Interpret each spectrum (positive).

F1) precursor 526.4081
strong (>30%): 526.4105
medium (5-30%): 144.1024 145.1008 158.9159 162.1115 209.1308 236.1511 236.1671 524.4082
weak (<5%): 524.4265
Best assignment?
lyso-DGTS or lyso-DGTA betaine lipid; LDGTS 20:2; C30H55NO6; [M+H]+. Elutes at 572 s.
Assigned peaks: 526.4105: C30H56NO6+ (precursor) | 162.1115: C7H16NO3+ | 145.1008: C11H13+ | 144.1024: C7H14NO2+

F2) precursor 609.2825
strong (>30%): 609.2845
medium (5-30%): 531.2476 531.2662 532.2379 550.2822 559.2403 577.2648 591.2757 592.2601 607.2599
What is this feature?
Best formula C29H34F2N10O3 as [M+H]+; not identified further. Elutes at 655 s.
Assigned peaks: 609.2845: C29H35F2N10O3+ (precursor) | 592.2601: C29H32F2N9O3+ loss of NH3 | 591.2757: C29H33F2N10O2+ loss of H2O | 550.2822: C28H34F2N9O+ loss of CHNO2 | 532.2379: C27H28F2N9O+ loss of C2H7NO2 | 531.2476: C27H30FN9O2+•

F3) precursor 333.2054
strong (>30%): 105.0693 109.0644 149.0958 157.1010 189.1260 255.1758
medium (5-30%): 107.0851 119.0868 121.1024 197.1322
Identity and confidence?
Composition C20H29O4+; not identified further. Elutes at 531 s.
Assigned peaks: 255.1758: C18H23O+ loss of C2H6O3 | 197.1322: C15H17+ loss of C5H12O4 | 157.1010: C12H13+ loss of C8H16O4 | 149.0958: C10H13O+ loss of C10H16O3 | 109.0644: C7H9O+ | 107.0851: C8H11+ | 105.0693: C8H9+

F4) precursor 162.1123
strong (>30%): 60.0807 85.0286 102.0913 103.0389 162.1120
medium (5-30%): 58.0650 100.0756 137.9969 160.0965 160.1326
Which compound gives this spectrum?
Composition C7H16NO3+; not identified further. Elutes at 46 s.
Assigned peaks: 162.1120: C7H16NO3+ (precursor) | 103.0389: C4H7O3+ loss of C3H9N | 102.0913: C5H12NO+ loss of C2H4O2 | 100.0756: C5H10NO+ loss of C2H6O2 | 85.0286: C4H5O2+ loss of C3H11NO | 60.0807: C3H10N+ loss of C4H6O3 | 58.0650: C3H8N+ loss of C4H8O3

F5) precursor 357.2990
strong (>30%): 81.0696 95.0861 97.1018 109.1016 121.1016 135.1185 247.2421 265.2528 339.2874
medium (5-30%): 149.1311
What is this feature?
Tentative: MG 18:1 (C21H40O4, [M+H]+). The chain is known only by its carbons and double bonds. Elutes at 595 s.
Assigned peaks: 339.2874: C21H39O3+ loss of H2O | 265.2528: C18H33O+ loss of C3H8O3 | 247.2421: C18H31+ loss of C3H10O4 | 121.1016: C9H13+ | 109.1016: C8H13+ | 97.1018: C7H13+ | 95.0861: C7H11+ | 81.0696: C6H9+

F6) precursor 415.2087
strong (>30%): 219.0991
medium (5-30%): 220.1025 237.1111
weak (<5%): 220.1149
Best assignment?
Composition C22H32NaO6+; not identified further. Class: Pyrans. Elutes at 379 s.
Assigned peaks: 219.0991: C11H16NaO3+ loss of C11H16O3

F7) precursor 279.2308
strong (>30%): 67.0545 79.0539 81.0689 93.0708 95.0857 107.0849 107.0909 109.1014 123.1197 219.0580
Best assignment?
Composition C18H31O2+; not identified further. Elutes at 624 s.
Assigned peaks: 109.1014: C8H13+ loss of C10H18O2 | 107.0849: C8H11+ loss of C10H20O2 | 95.0857: C7H11+ loss of C11H20O2 | 93.0708: C7H9+ loss of C11H22O2 | 81.0689: C6H9+ loss of C12H22O2 | 79.0539: C6H7+ | 67.0545: C5H7+

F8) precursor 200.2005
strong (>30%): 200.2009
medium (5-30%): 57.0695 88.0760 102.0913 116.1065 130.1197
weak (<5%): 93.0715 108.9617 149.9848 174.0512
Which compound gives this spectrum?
C12H26NO+; most likely C12H25NO as [M+H]+. No structure assigned. Elutes at 557 s.
Assigned peaks: 200.2009: C12H26NO+ (precursor) | 116.1065: C6H14NO+ loss of C6H12 | 102.0913: C5H12NO+ loss of C7H14 | 88.0760: C4H10NO+ loss of C8H16 | 57.0695: C4H9+ loss of C8H17NO
Candidates for C12H25NO [M+H]+, with the chance of each: Dodecanamide, CCCCCCCCCCCC(N)=O (0.47) | N,N-Dimethyldecanamide, CCCCCCCCCC(=O)N(C)C (0.04) | something else (0.49)

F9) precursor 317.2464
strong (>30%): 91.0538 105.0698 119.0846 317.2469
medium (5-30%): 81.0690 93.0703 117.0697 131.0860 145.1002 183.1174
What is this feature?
Composition C21H33O2+; not identified further. Elutes at 627 s.
Assigned peaks: 317.2469: C21H33O2+ (precursor) | 145.1002: C11H13+ loss of C10H20O2 | 131.0860: C10H11+ loss of C11H22O2 | 119.0846: C9H11+ loss of C12H22O2 | 117.0697: C9H9+ | 105.0698: C8H9+ | 93.0703: C7H9+ | 91.0538: C7H7+ | 81.0690: C6H9+

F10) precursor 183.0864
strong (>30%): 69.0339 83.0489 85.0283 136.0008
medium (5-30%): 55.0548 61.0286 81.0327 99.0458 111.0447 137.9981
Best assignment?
C6H15O6+; most likely C6H14O6 as [M+H]+. No structure assigned. Elutes at 51 s.
Assigned peaks: 111.0447: C6H7O2+ loss of H8O4 | 85.0283: C4H5O2+ loss of C2H10O4 | 83.0489: C5H7O+ loss of CH8O5 | 81.0327: C5H5O+ loss of CH10O5 | 69.0339: C4H5O+ loss of C2H10O5 | 61.0286: C2H5O2+ loss of C4H10O4 | 55.0548: C4H7+ loss of C2H8O6
Candidates for C6H14O6 [M+H]+, with the chance of each: Mannitol, OCC(O)C(O)C(O)C(O)CO (0.23) | 3-[(1S)-1,2-dihydroxyethoxy]butane-1,2,4-triol, OCC(O)OC(CO)C(O)CO (0.04) | something else (0.73)

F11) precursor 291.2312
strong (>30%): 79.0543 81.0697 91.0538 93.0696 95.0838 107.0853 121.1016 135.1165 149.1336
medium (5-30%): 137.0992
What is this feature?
Composition C19H31O2+; not identified further. Elutes at 603 s.
Assigned peaks: 135.1165: C10H15+ loss of C9H16O2 | 121.1016: C9H13+ loss of C10H18O2 | 107.0853: C8H11+ loss of C11H20O2 | 93.0696: C7H9+ loss of C12H22O2 | 91.0538: C7H7+ | 81.0697: C6H9+ | 79.0543: C6H7+

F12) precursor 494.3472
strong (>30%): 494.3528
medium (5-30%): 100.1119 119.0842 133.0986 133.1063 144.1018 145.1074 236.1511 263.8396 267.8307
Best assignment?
lyso-DGTS or lyso-DGTA betaine lipid; LDGTS 18:4; C28H47NO6; [M+H]+. Elutes at 526 s.
Assigned peaks: 494.3528: C28H48NO6+ (precursor) | 144.1018: C7H14NO2+ | 100.1119: C6H14N+

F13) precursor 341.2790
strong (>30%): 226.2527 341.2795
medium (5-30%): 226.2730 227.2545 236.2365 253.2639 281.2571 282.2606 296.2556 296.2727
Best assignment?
Composition C19H37N2O3+; not identified further. Elutes at 533 s.
Assigned peaks: 341.2795: C19H37N2O3+ (precursor) | 281.2571: C17H33N2O+ loss of C2H4O2 | 253.2639: C16H33N2+ loss of C3H4O3 | 236.2365: C16H30N+ loss of C3H7NO3 | 226.2527: C15H32N+ loss of C4H5NO3

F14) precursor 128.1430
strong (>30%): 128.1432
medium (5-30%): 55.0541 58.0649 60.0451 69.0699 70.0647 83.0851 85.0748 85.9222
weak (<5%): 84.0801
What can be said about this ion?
C8H18N+; most likely C8H17N as [M+H]+. No structure assigned. Elutes at 960 s.
Assigned peaks: 128.1432: C8H18N+ (precursor) | 84.0801: C5H10N+ loss of C3H8 | 83.0851: C6H11+ loss of C2H7N | 70.0647: C4H8N+ loss of C4H10 | 69.0699: C5H9+ loss of C3H9N | 58.0649: C3H8N+ loss of C5H10 | 55.0541: C4H7+ loss of C4H11N

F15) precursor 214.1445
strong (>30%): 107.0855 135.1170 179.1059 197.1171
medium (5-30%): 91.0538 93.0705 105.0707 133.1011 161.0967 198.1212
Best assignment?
C11H20NO3+; most likely C11H16O3 as [M+NH4]+. No structure assigned. Elutes at 379 s.
Assigned peaks: 197.1171: C11H17O3+ loss of NH3 | 179.1059: C11H15O2+ loss of H2O + NH3 | 161.0967: C11H13O+ loss of 2 H2O + NH3 | 135.1170: C10H15+ loss of CH5NO3 | 133.1011: C10H13+ loss of CH7NO3 | 107.0855: C8H11+ loss of C3H9NO3 | 105.0707: C8H9+ loss of C3H11NO3 | 93.0705: C7H9+ loss of C4H11NO3 | 91.0538: C7H7+ loss of C4H13NO3
Candidates for C11H16O3 [M+NH4]+, with the chance of each: Loliolide, CC1(C)CC(O)CC2(C)OC(=O)C=C12 (0.49) | 8-hydroxy-5,5-dimethyl-4-oxatricyclo[5.2.1.02,6]decan-3-one, CC1(C)OC(=O)C2C3CC(O)C(C3)C21 (0.12) | something else (0.39)

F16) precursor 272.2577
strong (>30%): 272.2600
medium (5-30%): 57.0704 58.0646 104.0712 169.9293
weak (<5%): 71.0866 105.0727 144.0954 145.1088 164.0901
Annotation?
Composition C16H34NO2+; not identified further. Class: Carboxylic acids and derivatives. Elutes at 516 s.
Assigned peaks: 272.2600: C16H34NO2+ (precursor) | 104.0712: C4H10NO2+ loss of C12H24 | 58.0646: C3H8N+ | 57.0704: C4H9+
Candidates, with the chance of each: 2-(Dodecyldimethylammonio)acetate, CCCCCCCCCCCC[N+](C)(C)CC(=O)[O-] as [M+H]+ (0.33) | Dodecyl methacrylate, C=C(C)C(=O)OCCCCCCCCCCCC as [M+NH4]+ (0.06) | something else (0.61)

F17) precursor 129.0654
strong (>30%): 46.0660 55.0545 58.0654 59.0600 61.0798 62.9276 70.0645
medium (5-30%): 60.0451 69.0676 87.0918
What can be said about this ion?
C5H9N2O2+; most likely C5H8N2O2 as [M+H]+. No structure assigned. Elutes at 815 s.
Assigned peaks: 70.0645: C4H8N+ loss of CHNO2 | 60.0451: C2H6NO+ loss of C3H3NO | 59.0600: C2H7N2+ loss of C3H2O2 | 58.0654: C3H8N+ loss of C2HNO2 | 55.0545: C4H7+ loss of CH2N2O2 | 46.0660: C2H8N+ loss of C3HNO2
Candidates for C5H8N2O2 [M+H]+, with the chance of each: 1-methyldiazinane-3,5-dione, CN1CC(=O)CC(=O)N1 (0.12) | 3-(methylaminomethyl)-2H-1,2-oxazol-5-one, CNCc1cc(=O)o[nH]1 (0.05) | 5-(methylaminomethyl)-1,2-oxazol-3-one, CNCc1cc(=O)[nH]o1 (0.04) | something else (0.79)

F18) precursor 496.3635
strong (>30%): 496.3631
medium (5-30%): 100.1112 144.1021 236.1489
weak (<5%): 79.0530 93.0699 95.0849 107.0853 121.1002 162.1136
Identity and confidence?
Level 3: LDGTS 18:3 | C28H49NO6 | [M+H]+. Elutes at 535 s.
Assigned peaks: 496.3631: C28H50NO6+ (precursor) | 236.1489: C10H22NO5+ | 144.1021: C7H14NO2+ | 121.1002: C9H13+ | 107.0853: C8H11+ | 100.1112: C6H14N+ | 95.0849: C7H11+ | 93.0699: C7H9+

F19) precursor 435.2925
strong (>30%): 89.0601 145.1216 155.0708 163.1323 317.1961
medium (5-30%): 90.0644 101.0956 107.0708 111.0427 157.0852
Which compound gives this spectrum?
Formula C22H42O8, ion [M+H]+. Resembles Bis[2-(2-butoxyethoxy)ethyl] hexandioate (CCCCOCCOCCOC(=O)CCCCC(=O)OCCOCCOCCCC) but not peak for peak; possibly an isomer. Elutes at 737 s.
Assigned peaks: 317.1961: C16H29O6+ loss of C6H14O2 | 163.1323: C8H19O3+ | 157.0852: C8H13O3+ | 155.0708: C8H11O3+ | 145.1216: C8H17O2+ | 107.0708: C4H11O3+ | 101.0956: C6H13O+ | 89.0601: C4H9O2+

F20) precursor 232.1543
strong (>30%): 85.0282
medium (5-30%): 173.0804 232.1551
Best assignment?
C11H21NO4, seen as [M+H]+: CAR 4:0. Elutes at 60 s.
Assigned peaks: 232.1551: C11H22NO4+ (precursor) | 173.0804: C8H13O4+ loss of C3H9N | 85.0282: C4H5O2+ loss of C7H17NO2

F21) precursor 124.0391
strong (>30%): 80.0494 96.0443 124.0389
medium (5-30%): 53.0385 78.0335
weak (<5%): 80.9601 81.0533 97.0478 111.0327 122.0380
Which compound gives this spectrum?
Composition C6H6NO2+; not identified further. May be an in-source fragment. Elutes at 54 s.
Assigned peaks: 124.0389: C6H6NO2+ (precursor) | 96.0443: C5H6NO+ loss of CO | 80.0494: C5H6N+ loss of CO2 | 78.0335: C5H4N+ loss of CH2O2 | 53.0385: C4H5+ loss of C2HNO2

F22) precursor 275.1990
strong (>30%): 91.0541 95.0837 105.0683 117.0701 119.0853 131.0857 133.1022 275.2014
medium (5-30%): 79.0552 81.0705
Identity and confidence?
Composition C18H27O2+; not identified further. Elutes at 542 s.
Assigned peaks: 275.2014: C18H27O2+ (precursor) | 131.0857: C10H11+ loss of C8H16O2 | 119.0853: C9H11+ loss of C9H16O2 | 117.0701: C9H9+ loss of C9H18O2 | 91.0541: C7H7+ loss of C11H20O2 | 81.0705: C6H9+ loss of C12H18O2 | 79.0552: C6H7+ loss of C12H20O2
Candidates for C18H26O2 [M+H]+, with the chance of each: Nandrolone, CC12CCC3C4CCC(=O)C=C4CCC3C1CCC2O (0.26) | (5alpha)-Estrane-3,17-dione, CC12CCC3C4CCC(=O)CC4CCC3C1CCC2=O (0.04) | CC12CCC3C4CCC5OC5C4CCC3C1CCC2=O (0.04) | something else (0.66)

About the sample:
Organism or sample type: Dictyotales
MS platform: UHPLC-ESI-MS qTof
Preparation in this study: Algal samples extracted, analysed by UHPLC-ESI-qTOF MS/MS.
Title: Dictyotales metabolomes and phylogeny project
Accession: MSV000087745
